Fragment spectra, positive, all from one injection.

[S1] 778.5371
Intense (over 50%):
184.0726 [C5H15NO4P+]
Moderate (15 to 50%):
146.9815
Faint (up to 15%):
124.9991; 185.0771; 573.4866 [C37H65O4+]; 575.5003; 595.4703; 596.4751; 597.4853; 598.4854; 719.4647 [C41H68O8P+ loss of C3H9N]; 720.4657; 721.4745 [C41H70O8P+ loss of C3H7N]; 778.5352 [precursor]
Interpretation: [M+H]+ of PC 36:6, C44H76NO8P. Retention time: 10.2 min.

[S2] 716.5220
Intense (over 50%):
575.5047 [C37H67O4+]
Moderate (15 to 50%):
576.5070; 577.5031
Faint (up to 15%):
109.1000 [C8H13+]; 239.2363 [C16H31O+]; 263.2354 [C18H31O+]; 306.2843; 337.2734 [C21H37O3+]; 713.4782
Interpretation: phosphatidylethanolamine; PE 34:2; C39H74NO8P; [M+H]+. Retention time: 10.3 min.

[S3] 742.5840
Intense (over 50%):
262.2530 [C18H32N+]
Moderate (15 to 50%):
263.2561; 544.5101 [C36H66NO2+]
Faint (up to 15%):
250.2512 [C17H32N+]; 280.2642 [C18H34NO+]; 299.0615; 306.2796 [C20H36NO+]; 532.5074 [C35H66NO2+]; 545.5131 [C33H69O5+]; 562.5179 [C36H68NO3+]; 563.5230; 598.4938 [C39H66O4+•]; 601.5187 [C39H69O4+]; 602.5123
Interpretation: C42H80NO9+; most likely C42H79NO9 as [M+H]+. No structure assigned. Likely class: Sphingolipids. Retention time: 10.5 min.

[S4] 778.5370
Intense (over 50%):
184.0733 [C5H15NO4P+]
Moderate (15 to 50%):
146.9808; 595.4698; 719.4595 [C41H68O8P+ loss of C3H9N]; 775.5287; 776.5399; 778.5380 [precursor]
Faint (up to 15%):
573.4980; 575.5090; 596.4728; 597.4808; 720.4612; 775.5723; 776.5898
Interpretation: [M+H]+ of PC 36:6, C44H76NO8P. Retention time: 10.9 min.

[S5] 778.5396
Intense (over 50%):
184.0736 [C5H15NO4P+]
Moderate (15 to 50%):
146.9803; 778.5389 [precursor]
Faint (up to 15%):
573.4889; 574.4855; 595.4691; 596.4767 [C35H67NO4P+]; 597.4841; 719.4697; 720.4685; 721.4698 [C40H68NO8P+•]; 722.4858; 775.5894; 776.5817
Interpretation: [M+H]+ of PC 36:6, C44H76NO8P. Retention time: 11.0 min.

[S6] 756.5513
Intense (over 50%):
184.0730 [C5H15NO4P+]
Faint (up to 15%):
185.0784; 317.8804; 333.2044 [C20H29O4+]; 753.5387; 754.5383; 756.5584 [precursor]
Interpretation: Fragments are those of a phosphatidylcholine. Mass fits PC 34:3, C42H78NO8P, as [M+H]+. Sum composition; the individual chains are not resolved. Retention time: 11.2 min.

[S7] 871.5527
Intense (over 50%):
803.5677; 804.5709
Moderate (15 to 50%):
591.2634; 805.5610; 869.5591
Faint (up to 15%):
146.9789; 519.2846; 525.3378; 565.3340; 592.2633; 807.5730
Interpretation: Not annotated. Retention time: 11.2 min.

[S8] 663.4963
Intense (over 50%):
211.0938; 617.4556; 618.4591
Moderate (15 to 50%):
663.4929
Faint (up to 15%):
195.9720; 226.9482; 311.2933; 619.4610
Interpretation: Not annotated. Retention time: 11.4 min.

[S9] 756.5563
Intense (over 50%):
184.0730 [C5H15NO4P+]; 347.1852 [C20H27O5+]; 351.2154 [C20H31O5+]
Moderate (15 to 50%):
237.9828; 349.1980 [C20H29O5+]; 476.9239
Interpretation: Level 3: PC 34:3 | C42H78NO8P | [M+H]+. Sum composition; the individual chains are not resolved. Retention time: 12.2 min.

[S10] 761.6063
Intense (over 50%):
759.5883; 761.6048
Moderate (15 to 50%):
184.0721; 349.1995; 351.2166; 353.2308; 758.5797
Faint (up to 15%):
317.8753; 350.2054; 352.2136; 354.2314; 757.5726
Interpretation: No confident match or formula. Retention time: 12.5 min.

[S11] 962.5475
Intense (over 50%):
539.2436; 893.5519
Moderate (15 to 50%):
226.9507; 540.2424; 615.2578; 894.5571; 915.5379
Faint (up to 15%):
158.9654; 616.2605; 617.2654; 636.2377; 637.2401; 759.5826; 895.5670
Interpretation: No confident match or formula. Retention time: 12.5 min.

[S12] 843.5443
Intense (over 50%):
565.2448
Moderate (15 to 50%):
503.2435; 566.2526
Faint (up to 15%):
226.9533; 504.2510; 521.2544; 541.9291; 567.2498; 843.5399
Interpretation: No confident match or formula. Retention time: 12.8 min.

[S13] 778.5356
Intense (over 50%):
184.0726 [C5H15NO4P+]
Moderate (15 to 50%):
146.9815; 595.4658; 778.5386 [precursor]
Faint (up to 15%):
200.9523; 573.4924; 575.5081; 596.4741; 597.4929; 599.4897; 719.4650 [C41H68O8P+ loss of C3H9N]; 720.4724; 721.4772 [C41H70O8P+ loss of C3H7N]; 722.4707 [C40H69NO8P+ loss of C4H8]
Interpretation: [M+H]+ of PC 36:6, C44H76NO8P. Retention time: 13.1 min.

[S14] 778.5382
Intense (over 50%):
184.0736 [C5H15NO4P+]
Moderate (15 to 50%):
146.9806; 595.4714; 719.4651 [C41H68O8P+ loss of C3H9N]; 778.5371 [precursor]
Faint (up to 15%):
185.0790; 573.4937; 575.5018 [C37H67O4+]; 596.4727; 597.4869; 598.4852; 720.4664; 721.4737; 722.4823
Interpretation: [M+H]+ of PC 36:6, C44H76NO8P. Retention time: 13.1 min.

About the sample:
Source given for the study: food metagenome
Acquired on: maXis
Study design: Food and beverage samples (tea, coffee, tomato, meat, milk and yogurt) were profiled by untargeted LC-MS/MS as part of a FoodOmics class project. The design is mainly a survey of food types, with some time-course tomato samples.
Preparation in this study: Ethanol extraction (FoodOmics protocol); C18 reversed-phase UHPLC; Bruker maXis Impact qTOF, positive polarity, MS and MS/MS.
Sample metadata: method: C18 reversed-phase UHPLC, maXis Impact, positive mode; extract: ethanol; material: Green tea
Project: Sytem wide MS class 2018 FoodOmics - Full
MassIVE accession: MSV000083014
